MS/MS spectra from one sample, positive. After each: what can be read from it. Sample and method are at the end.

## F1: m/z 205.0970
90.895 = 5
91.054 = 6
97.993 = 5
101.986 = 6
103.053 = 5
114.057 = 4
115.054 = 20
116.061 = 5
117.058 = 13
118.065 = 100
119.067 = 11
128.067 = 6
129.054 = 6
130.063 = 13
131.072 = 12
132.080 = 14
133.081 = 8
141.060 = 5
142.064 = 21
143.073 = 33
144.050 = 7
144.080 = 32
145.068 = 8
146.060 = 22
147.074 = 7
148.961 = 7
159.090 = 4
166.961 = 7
[M+H]+ of C11H12N2O2. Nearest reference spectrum Tryptophan, NC(Cc1c[nH]c2ccccc12)C(=O)O; the fit is partial, so an isomer is as likely. Eluted at 1.0 min.

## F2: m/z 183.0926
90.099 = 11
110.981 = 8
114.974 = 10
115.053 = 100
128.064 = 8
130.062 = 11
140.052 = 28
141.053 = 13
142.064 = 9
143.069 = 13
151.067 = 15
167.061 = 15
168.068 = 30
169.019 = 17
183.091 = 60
Ion C12H11N2+, likely [M+H]+ of C12H10N2; structure open. Estimated probability 0.95. Eluted at 3.1 min.
Candidates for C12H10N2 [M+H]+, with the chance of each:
  Harman, Cc1nccc2c1[nH]c1ccccc12 (43%)
  Marinoquinoline A, Cc1nc2ccccc2c2cc[nH]c12 (6%)
  Marinoquinoline J, Cn1cc2nccc-2c2ccccc21 (5%)
  none of these (46%)

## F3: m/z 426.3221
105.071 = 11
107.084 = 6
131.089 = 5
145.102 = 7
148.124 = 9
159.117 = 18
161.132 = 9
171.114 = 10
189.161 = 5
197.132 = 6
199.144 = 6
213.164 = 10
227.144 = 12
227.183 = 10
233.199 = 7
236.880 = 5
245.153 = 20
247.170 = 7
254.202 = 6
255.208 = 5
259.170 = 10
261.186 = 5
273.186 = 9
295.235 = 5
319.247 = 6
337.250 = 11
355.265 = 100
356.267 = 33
Main product ions: 355.265 C24H35O2+, 227.144 C16H19O+, 213.164 C16H21+, 161.132 C12H17+, 159.117 C12H15+, 105.071 C8H9+. [M+NH4]+ of C24H40O5: cholic acid, CC(CCC(=O)O)C1CCC2C3C(O)CC4CC(O)CCC4(C)C3CC(O)C12C, or an isomer much like it. Estimated probability 0.94. Eluted at 5.1 min.
Candidates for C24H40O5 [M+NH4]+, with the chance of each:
  cholic acid, CC(CCC(=O)O)C1CCC2C3C(O)CC4CC(O)CCC4(C)C3CC(O)C12C (33%)
  CC(CCC(=O)O)C1C(O)CC2C3C(O)CC4CCCCC4(C)C3CC(O)C21C (6%)
  CC(CCC(=O)O)C1CC(O)C2C3CCC4CC(O)CCC4(C)C3C(O)CC12C (6%)
  avicholic acid, CC(CCC(=O)O)C1C(O)CC2C3C(O)CC4CC(O)CCC4(C)C3CCC21C (5%)
  CC(CCC(=O)O)C1CCC2C3C(O)CC4CC(O)CCC4(C)C3C(O)CC12C (3%)
  none of these (47%)

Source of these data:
Study organism: Pseudomonas aeruginosa group
Mass spectrometer: maXis
Health: cystic fibrosis
Material: sputum culture in artificial CF medium
Setting: pH 6.5
Title: WinCF pH Experiments
Tags: cystic fibrosis
